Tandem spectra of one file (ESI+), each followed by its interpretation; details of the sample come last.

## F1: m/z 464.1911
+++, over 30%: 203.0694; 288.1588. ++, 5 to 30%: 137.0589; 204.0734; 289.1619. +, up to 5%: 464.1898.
Ion C23H30NO9+, likely [M+H]+ of C23H29NO9; structure open. Likely class: Organooxygen compounds. Observed at 4.0 min.
Peak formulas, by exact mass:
- 137.0589 C8H9O2+
- 203.0694 C12H11O3+
- 288.1588 C17H22NO3+
- 464.1898 precursor
Structure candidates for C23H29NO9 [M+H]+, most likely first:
- 21% COc1cc(C=CC=CC(=O)N2CCCCC2)ccc1OC1OC(C(=O)O)C(O)C(O)C1O (in silico)
- 3% COc1ccc(C=CC=CC(=O)N2CCCCC2)cc1OC1OC(C(=O)O)C(O)C(O)C1O (in silico)
- 76% other

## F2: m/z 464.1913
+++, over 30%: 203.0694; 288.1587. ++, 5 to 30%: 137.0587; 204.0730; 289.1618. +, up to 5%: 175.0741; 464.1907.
Ion C23H30NO9+, likely [M+H]+ of C23H29NO9; structure open. Observed at 4.0 min.
Peak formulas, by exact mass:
- 137.0587 C8H9O2+
- 203.0694 C12H11O3+
- 288.1587 C17H22NO3+
- 464.1907 precursor
Structure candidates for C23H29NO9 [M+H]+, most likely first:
- 21% COc1cc(C=CC=CC(=O)N2CCCCC2)ccc1OC1OC(C(=O)O)C(O)C(O)C1O (in silico)
- 3% COc1ccc(C=CC=CC(=O)N2CCCCC2)cc1OC1OC(C(=O)O)C(O)C(O)C1O (in silico)
- 76% other

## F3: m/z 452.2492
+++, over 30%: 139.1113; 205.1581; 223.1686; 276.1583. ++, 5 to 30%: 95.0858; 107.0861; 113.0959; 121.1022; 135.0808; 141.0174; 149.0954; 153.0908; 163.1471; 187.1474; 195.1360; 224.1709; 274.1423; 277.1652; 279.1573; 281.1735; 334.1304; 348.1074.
Ion C20H38NO10+, likely [M+NH4]+ of C20H34O10; structure open. Observed at 4.1 min.
Peak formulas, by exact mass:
- 95.0858 C7H11+
- 107.0861 C8H11+
- 113.0959 C7H13O+
- 135.0808 C9H11O+
- 139.1113 C9H15O+
- 141.0174 C6H5O4+
- 149.0954 C10H13O+
- 153.0908 C9H13O2+
- 163.1471 C12H19+
- 187.1474 C14H19+
- 205.1581 C14H21O+
- 223.1686 C14H23O2+
- 277.1652 C13H25O6+

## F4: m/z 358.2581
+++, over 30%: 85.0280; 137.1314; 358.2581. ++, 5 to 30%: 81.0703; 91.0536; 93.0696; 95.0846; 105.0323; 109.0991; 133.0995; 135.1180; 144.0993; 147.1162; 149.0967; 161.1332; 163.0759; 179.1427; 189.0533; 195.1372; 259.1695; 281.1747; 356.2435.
Ion formula C19H36NO5+; adduct and structure open. Observed at 4.2 min.
Peak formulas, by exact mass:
- 81.0703 C6H9+
- 85.0280 C4H5O2+
- 91.0536 C7H7+
- 93.0696 C7H9+
- 95.0846 C7H11+
- 105.0323 C7H5O+
- 137.1314 C10H17+
- 147.1162 C11H15+
- 179.1427 C12H19O+
- 195.1372 C12H19O2+
- 259.1695 C17H23O2+ loss of C2H13NO3
- 281.1747 C16H25O4+ loss of C3H11NO
- 358.2581 precursor

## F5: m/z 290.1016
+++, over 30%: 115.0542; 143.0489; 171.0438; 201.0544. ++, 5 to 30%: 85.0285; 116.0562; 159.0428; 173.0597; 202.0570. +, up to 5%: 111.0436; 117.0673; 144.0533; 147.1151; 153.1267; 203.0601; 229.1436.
Ion formula C15H16NO5+; adduct and structure open. Observed at 4.2 min.
Peak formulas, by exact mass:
- 85.0285 C4H5O2+
- 115.0542 C9H7+
- 143.0489 C10H7O+
- 159.0428 C10H7O2+
- 171.0438 C11H7O2+
- 173.0597 C11H9O2+
- 201.0544 C12H9O3+ loss of C3H7NO2

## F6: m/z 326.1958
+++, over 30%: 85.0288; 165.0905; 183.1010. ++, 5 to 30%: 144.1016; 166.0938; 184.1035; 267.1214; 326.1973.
acylcarnitine; CAR 10:3;O; C17H27NO5; [M+H]+. Observed at 4.2 min.
Peak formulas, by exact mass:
- 85.0288 C4H5O2+
- 144.1016 C7H14NO2+
- 165.0905 C10H13O2+
- 183.1010 C10H15O3+
- 267.1214 C14H19O5+ loss of C3H9N
- 326.1973 precursor

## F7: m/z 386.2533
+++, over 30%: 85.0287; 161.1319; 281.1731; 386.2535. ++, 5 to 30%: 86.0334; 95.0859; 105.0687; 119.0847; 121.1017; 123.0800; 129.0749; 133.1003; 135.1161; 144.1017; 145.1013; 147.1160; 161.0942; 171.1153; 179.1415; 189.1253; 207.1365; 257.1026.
acylcarnitine; CAR 13:2;O2; C20H35NO6; [M+H]+. The places of the oxygens and of any double bond are not determined. Observed at 4.2 min.
Peak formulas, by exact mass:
- 85.0287 C4H5O2+
- 95.0859 C7H11+
- 105.0687 C8H9+
- 119.0847 C9H11+
- 121.1017 C9H13+
- 123.0800 C8H11O+
- 133.1003 C10H13+
- 135.1161 C10H15+
- 144.1017 C7H14NO2+
- 145.1013 C11H13+
- 147.1160 C11H15+
- 161.1319 C12H17+
- 171.1153 C13H15+
- 179.1415 C12H19O+
- 207.1365 C13H19O2+
- 257.1026 C12H17O6+
- 281.1731 C16H25O4+
- 386.2535 precursor

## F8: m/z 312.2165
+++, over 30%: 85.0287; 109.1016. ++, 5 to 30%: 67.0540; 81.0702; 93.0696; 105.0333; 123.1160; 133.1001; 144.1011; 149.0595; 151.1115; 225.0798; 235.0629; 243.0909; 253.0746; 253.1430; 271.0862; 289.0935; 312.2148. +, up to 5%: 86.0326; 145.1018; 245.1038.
Lipid: CAR 10:2 (C17H29NO4, [M+H]+). Observed at 4.2 min.
Peak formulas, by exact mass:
- 67.0540 C5H7+
- 81.0702 C6H9+
- 85.0287 C4H5O2+
- 93.0696 C7H9+
- 105.0333 C7H5O+
- 109.1016 C8H13+
- 123.1160 C9H15+
- 133.1001 C10H13+
- 144.1011 C7H14NO2+
- 149.0595 C9H9O2+
- 151.1115 C10H15O+
- 253.1430 C14H21O4+ loss of C3H9N
- 312.2148 precursor

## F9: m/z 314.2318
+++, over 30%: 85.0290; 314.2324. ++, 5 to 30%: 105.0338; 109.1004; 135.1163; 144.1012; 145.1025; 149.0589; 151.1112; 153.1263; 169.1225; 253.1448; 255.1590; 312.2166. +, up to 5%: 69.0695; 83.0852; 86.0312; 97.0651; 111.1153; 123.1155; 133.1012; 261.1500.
acylcarnitine; CAR 10:1; C17H31NO4; [M+H]+. Observed at 4.4 min.
Peak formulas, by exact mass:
- 83.0852 C6H11+
- 85.0290 C4H5O2+
- 105.0338 C7H5O+
- 109.1004 C8H13+
- 123.1155 C9H15+
- 133.1012 C10H13+
- 135.1163 C10H15+
- 144.1012 C7H14NO2+
- 149.0589 C9H9O2+
- 151.1112 C10H15O+
- 153.1263 C10H17O+
- 169.1225 C10H17O2+
- 255.1590 C14H23O4+ loss of C3H9N
- 314.2324 precursor

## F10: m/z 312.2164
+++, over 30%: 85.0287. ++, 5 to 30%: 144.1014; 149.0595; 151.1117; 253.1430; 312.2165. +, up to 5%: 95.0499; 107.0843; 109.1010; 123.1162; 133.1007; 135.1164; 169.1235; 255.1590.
Lipid: CAR 10:2 (C17H29NO4, [M+H]+). The chain is known only by its carbons and double bonds. Observed at 4.4 min.
Peak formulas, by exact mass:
- 85.0287 C4H5O2+
- 109.1010 C8H13+
- 135.1164 C10H15+
- 144.1014 C7H14NO2+
- 149.0595 C9H9O2+
- 151.1117 C10H15O+
- 253.1430 C14H21O4+ loss of C3H9N
- 255.1590 C14H23O4+ loss of C3H7N
- 312.2165 precursor

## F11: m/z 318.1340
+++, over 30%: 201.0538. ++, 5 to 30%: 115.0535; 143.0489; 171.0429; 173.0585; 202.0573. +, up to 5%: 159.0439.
Ion formula C17H20NO5+; adduct and structure open. Observed at 4.4 min.
Peak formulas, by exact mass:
- 115.0535 C9H7+
- 143.0489 C10H7O+
- 159.0439 C10H7O2+
- 171.0429 C11H7O2+
- 173.0585 C11H9O2+
- 201.0538 C12H9O3+

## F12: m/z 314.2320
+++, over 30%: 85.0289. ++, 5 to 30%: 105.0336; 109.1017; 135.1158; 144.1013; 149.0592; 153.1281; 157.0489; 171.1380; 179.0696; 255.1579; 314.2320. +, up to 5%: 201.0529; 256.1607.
CAR 10:1, C17H31NO4, [M+H]+; acylcarnitine by its class-specific fragments. Observed at 4.5 min.
Peak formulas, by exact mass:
- 85.0289 C4H5O2+
- 105.0336 C7H5O+
- 109.1017 C8H13+
- 135.1158 C10H15+
- 144.1013 C7H14NO2+
- 149.0592 C9H9O2+
- 157.0489 C7H9O4+
- 171.1380 C10H19O2+
- 255.1579 C14H23O4+ loss of C3H9N
- 314.2320 precursor

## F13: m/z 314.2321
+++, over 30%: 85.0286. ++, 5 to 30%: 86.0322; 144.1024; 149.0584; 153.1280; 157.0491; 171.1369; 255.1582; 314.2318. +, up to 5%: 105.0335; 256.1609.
Level 3: CAR 10:1 | C17H31NO4 | [M+H]+. Observed at 4.5 min.
Peak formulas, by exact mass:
- 85.0286 C4H5O2+
- 144.1024 C7H14NO2+
- 149.0584 C9H9O2+
- 157.0491 C7H9O4+
- 171.1369 C10H19O2+
- 255.1582 C14H23O4+ loss of C3H9N
- 314.2318 precursor

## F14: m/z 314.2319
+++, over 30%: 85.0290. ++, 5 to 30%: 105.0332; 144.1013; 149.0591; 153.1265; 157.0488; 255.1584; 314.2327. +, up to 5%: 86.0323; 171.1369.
acylcarnitine; CAR 10:1; C17H31NO4; [M+H]+. Observed at 4.6 min.
Peak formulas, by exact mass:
- 85.0290 C4H5O2+
- 105.0332 C7H5O+
- 144.1013 C7H14NO2+
- 149.0591 C9H9O2+
- 153.1265 C10H17O+
- 157.0488 C7H9O4+
- 171.1369 C10H19O2+
- 255.1584 C14H23O4+ loss of C3H9N
- 314.2327 precursor

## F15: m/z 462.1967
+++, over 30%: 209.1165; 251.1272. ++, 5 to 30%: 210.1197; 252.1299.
Ion C20H32NO11+, likely [M+NH4]+ of C20H28O11; structure open. Observed at 4.7 min.
Peak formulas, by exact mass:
- 209.1165 C12H17O3+
- 251.1272 C14H19O4+

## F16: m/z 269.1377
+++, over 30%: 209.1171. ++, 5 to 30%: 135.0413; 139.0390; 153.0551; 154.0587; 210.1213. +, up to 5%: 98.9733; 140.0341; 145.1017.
Ion formula C14H21O5+; adduct and structure open. This ion alone may not settle the call. Observed at 4.7 min.
Peak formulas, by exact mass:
- 139.0390 C7H7O3+
- 153.0551 C8H9O3+
- 209.1171 C12H17O3+ loss of C2H4O2

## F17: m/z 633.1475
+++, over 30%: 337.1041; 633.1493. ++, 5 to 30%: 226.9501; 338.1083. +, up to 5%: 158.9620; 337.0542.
Level 4: C18H39N2O16P2S+. Observed at 9.0 min.
Peak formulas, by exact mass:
- 226.9501 C4H5O7P2+
- 633.1493 precursor

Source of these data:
Sample origin: Homo sapiens
Acquired on: impact
Sample: clinical group: type 1 diabetes; method: C18 RP-UHPLC, positive mode, Bruker Maxis Impact; material: Urine
Project: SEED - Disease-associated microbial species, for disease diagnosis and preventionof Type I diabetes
